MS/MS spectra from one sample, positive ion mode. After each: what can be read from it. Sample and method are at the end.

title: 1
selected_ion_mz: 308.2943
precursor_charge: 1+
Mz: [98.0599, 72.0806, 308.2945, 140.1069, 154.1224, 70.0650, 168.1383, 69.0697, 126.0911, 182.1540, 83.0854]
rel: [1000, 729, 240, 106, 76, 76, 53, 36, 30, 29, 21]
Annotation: The ion is C20H38NO+. Likely class: Pyrrolidines. (p = 1.00). Observed at 950 s.
Peaks:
308.2945 C20H38NO+ (precursor)
168.1383 C10H18NO+
154.1224 C9H16NO+
140.1069 C8H14NO+
98.0599 C5H8NO+
72.0806 C4H10N+
70.0650 C4H8N+

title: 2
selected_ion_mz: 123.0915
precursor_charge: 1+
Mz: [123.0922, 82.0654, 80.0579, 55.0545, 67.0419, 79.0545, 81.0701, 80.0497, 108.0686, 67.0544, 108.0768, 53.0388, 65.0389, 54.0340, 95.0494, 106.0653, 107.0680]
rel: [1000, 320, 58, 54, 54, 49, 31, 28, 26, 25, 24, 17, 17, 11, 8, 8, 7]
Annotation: Tentative: 2,3,5-Trimethylpyrazine (C7H10N2, [M+H]+), c1(C)nc(C)cnc1C, or a close isomer. Class: Organoheterocyclic compounds > Diazines. Observed at 952 s.
Peaks:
123.0922 C7H11N2+ (precursor)
82.0654 C5H8N+
80.0497 C5H6N+
55.0545 C4H7+
54.0340 C3H4N+
53.0388 C4H5+

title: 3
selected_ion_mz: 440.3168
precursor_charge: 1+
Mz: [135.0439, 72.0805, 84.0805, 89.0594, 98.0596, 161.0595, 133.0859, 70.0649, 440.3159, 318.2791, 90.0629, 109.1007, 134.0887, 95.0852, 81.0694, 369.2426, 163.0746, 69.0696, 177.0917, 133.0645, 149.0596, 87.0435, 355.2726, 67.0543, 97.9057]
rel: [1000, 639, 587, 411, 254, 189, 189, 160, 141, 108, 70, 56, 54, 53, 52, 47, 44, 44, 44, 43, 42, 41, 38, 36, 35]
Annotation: Ion C28H42NO3+, likely [M+H]+ of C28H41NO3; structure open. Likely class: Benzodioxoles. (p = 0.96). Observed at 951 s.
Peaks:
440.3159 C28H42NO3+ (precursor)
369.2426 C24H33O3+
318.2791 C21H36NO+
163.0746 C10H11O2+
161.0595 C10H9O2+
149.0596 C9H9O2+
135.0439 C8H7O2+
133.0645 C9H9O+
109.1007 C8H13+
98.0596 C5H8NO+
95.0852 C7H11+
87.0435 C4H7O2+
84.0805 C5H10N+
81.0694 C6H9+
72.0805 C4H10N+
70.0649 C4H8N+
69.0696 C5H9+

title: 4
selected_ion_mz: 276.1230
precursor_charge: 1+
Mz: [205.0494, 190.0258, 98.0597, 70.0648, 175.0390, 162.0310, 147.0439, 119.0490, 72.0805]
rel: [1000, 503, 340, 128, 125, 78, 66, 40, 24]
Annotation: The ion is C15H18NO4+. (p = 1.00). Observed at 952 s.
Peaks:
205.0494 C11H9O4+
190.0258 C10H6O4+•
175.0390 C10H7O3+
147.0439 C9H7O2+
119.0490 C8H7O+
98.0597 C5H8NO+
70.0648 C4H8N+

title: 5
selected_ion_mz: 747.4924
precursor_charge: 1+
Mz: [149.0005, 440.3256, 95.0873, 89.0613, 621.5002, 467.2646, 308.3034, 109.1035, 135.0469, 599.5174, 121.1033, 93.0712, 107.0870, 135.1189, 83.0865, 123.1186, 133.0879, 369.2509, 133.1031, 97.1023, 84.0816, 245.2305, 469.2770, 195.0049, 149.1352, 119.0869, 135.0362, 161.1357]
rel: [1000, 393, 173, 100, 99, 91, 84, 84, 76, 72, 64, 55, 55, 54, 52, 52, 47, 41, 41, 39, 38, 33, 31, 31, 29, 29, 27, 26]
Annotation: The ion is C41H73NaO8P+. This ion alone may not settle the call. (p = 0.92). Observed at 949 s.
Peaks:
621.5002 C38H70O4P+
369.2509 C19H39NaO3P+

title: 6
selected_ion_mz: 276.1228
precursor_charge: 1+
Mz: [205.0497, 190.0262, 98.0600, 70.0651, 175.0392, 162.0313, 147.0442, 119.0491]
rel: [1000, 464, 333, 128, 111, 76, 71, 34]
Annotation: Ion C15H18NO4+, likely [M+H]+ of C15H17NO4; structure open. (p = 0.99). Observed at 940 s.
Structure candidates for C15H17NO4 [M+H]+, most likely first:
COc1cc2c(cc1C=CC(=O)N1CCCC1)OCO2: 49%
COc1cc(C=CC(=O)N2CCCC2)cc2c1OCO2: 5%
not listed: 46%
Peaks:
205.0497 C11H9O4+
190.0262 C10H6O4+•
175.0392 C10H7O3+
147.0442 C9H7O2+
98.0600 C5H8NO+
70.0651 C4H8N+

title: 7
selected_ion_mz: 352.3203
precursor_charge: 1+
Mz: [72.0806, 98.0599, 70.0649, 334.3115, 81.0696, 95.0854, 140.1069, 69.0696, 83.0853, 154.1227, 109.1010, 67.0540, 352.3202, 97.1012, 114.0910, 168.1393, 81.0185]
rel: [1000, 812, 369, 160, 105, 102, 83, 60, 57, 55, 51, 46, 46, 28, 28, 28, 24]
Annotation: The ion is C22H42NO2+. (p = 1.00). Observed at 947 s.
Peaks:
352.3202 C22H42NO2+ (precursor)
154.1227 C9H16NO+
140.1069 C8H14NO+
109.1010 C8H13+
98.0599 C5H8NO+
95.0854 C7H11+
83.0853 C6H11+
81.0696 C6H9+
72.0806 C4H10N+
70.0649 C4H8N+
69.0696 C5H9+
67.0540 C5H7+

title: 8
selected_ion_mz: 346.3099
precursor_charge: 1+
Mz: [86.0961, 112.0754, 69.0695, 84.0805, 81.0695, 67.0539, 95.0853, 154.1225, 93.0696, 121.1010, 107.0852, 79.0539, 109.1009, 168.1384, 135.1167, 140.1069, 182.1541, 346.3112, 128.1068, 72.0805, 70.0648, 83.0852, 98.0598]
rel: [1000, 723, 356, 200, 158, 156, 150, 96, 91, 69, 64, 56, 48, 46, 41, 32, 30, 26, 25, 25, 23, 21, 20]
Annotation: The ion is C23H40NO+. Likely class: Piperidines. (p = 1.00). Observed at 946 s.
Peaks:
346.3112 C23H40NO+ (precursor)
168.1384 C10H18NO+
154.1225 C9H16NO+
135.1167 C10H15+
121.1010 C9H13+
112.0754 C6H10NO+
109.1009 C8H13+
107.0852 C8H11+
95.0853 C7H11+
93.0696 C7H9+
86.0961 C5H12N+
84.0805 C5H10N+
81.0695 C6H9+
79.0539 C6H7+
69.0695 C5H9+
67.0539 C5H7+

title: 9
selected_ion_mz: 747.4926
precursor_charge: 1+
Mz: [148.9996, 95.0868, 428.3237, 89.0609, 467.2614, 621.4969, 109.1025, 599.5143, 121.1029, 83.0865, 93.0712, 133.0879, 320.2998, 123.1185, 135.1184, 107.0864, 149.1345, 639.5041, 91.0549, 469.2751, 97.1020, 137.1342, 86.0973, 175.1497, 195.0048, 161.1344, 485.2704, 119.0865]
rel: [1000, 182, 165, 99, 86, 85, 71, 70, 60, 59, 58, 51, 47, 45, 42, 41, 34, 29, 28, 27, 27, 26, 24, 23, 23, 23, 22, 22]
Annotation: The ion is C41H73NaO8P+. This ion alone may not settle the call. (p = 0.92). Observed at 952 s.
Peaks:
428.3237 C26H45NaO3+•

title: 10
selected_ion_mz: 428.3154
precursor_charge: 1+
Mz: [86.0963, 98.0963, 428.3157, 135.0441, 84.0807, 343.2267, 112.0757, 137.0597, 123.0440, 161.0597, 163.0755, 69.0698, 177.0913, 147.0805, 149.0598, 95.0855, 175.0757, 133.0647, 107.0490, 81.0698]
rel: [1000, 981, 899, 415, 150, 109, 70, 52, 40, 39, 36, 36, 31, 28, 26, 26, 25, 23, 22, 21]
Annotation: The ion is C27H42NO3+. Likely class: Benzodioxoles. (p = 1.00). Observed at 947 s.
Peaks:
428.3157 C27H42NO3+ (precursor)
343.2267 C22H31O3+
137.0597 C8H9O2+
135.0441 C8H7O2+
112.0757 C6H10NO+
98.0963 C6H12N+
86.0963 C5H12N+
84.0807 C5H10N+

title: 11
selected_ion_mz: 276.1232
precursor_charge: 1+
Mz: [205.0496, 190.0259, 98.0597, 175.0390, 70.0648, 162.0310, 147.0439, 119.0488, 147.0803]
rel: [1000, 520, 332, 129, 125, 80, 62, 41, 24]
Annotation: The ion is C15H18NO4+. (p = 1.00). Observed at 955 s.
Peaks:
205.0496 C11H9O4+
190.0259 C10H6O4+•
175.0390 C10H7O3+
147.0439 C9H7O2+
119.0488 C8H7O+
98.0597 C5H8NO+
70.0648 C4H8N+

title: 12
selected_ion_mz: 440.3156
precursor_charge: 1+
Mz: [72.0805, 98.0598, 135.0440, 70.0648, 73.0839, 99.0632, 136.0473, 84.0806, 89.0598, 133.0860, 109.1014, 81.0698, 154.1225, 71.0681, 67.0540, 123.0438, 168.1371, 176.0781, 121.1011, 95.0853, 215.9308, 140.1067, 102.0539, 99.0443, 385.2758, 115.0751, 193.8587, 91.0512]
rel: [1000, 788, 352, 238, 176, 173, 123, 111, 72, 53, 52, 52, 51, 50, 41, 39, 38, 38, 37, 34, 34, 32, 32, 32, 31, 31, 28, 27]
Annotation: Ion C28H42NO3+, likely [M+H]+ of C28H41NO3; structure open. Likely class: Benzodioxoles. (p = 0.92). Observed at 939 s.
Peaks:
154.1225 C9H16NO+
135.0440 C8H7O2+
109.1014 C8H13+
98.0598 C5H8NO+
84.0806 C5H10N+
81.0698 C6H9+
72.0805 C4H10N+
70.0648 C4H8N+
67.0540 C5H7+

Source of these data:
Species: Piper
Mass spectrometer: Orbitrap ID-X
Preparation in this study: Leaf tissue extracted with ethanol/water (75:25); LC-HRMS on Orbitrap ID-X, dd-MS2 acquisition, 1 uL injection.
Material: leaf
Extract: ethanol/water 75:25
Method: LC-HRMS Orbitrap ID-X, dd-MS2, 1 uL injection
Dataset: Piper Plants LC-HRMS Screening
Tags: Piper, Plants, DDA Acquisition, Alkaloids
